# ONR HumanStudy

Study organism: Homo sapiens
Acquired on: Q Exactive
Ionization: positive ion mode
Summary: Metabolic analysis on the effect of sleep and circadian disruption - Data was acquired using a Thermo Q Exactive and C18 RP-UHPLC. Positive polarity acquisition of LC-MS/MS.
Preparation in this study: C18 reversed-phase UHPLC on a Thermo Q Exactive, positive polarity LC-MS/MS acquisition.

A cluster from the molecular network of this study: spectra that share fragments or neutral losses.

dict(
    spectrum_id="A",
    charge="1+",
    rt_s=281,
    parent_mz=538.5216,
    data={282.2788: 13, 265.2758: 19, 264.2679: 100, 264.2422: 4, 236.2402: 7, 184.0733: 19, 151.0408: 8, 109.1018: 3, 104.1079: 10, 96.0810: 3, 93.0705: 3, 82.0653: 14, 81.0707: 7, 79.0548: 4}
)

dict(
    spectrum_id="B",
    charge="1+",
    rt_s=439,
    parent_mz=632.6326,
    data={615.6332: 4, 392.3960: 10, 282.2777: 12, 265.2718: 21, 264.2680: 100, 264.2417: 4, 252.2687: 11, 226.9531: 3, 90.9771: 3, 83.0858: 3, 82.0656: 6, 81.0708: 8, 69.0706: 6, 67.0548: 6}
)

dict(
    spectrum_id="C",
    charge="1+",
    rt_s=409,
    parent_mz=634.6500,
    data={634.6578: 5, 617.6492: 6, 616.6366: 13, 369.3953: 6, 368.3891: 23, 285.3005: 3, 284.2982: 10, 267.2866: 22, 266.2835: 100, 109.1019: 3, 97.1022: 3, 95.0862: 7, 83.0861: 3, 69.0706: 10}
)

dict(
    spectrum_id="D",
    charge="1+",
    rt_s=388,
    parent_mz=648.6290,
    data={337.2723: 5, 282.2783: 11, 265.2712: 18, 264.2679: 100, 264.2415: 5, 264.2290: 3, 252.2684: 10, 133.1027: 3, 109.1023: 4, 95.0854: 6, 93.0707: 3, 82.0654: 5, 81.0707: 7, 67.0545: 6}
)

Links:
D - B: 15.9963 (+O)
C - B: 2.0174 (+H2)
D - A: 110.1074 (+C8H14)

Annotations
B: ceramide; Cer 18:1;O2/24:0; C42H83NO3; [M+H-H2O]+. Double-bond positions are not determined.
D: ceramide; Cer 18:1;O2/24:1; C42H81NO3; [M+H]+. Double-bond positions are not determined.
C: The ion is C42H84NO2+.
A: Peaks explained: 282.2788 C18H36NO+, 264.2679 C18H34N+, 82.0653 C5H8N+. Cer 18:1;O2/16:0, C34H67NO3, [M+H]+; ceramide by its class-specific fragments. Double-bond positions are not determined.
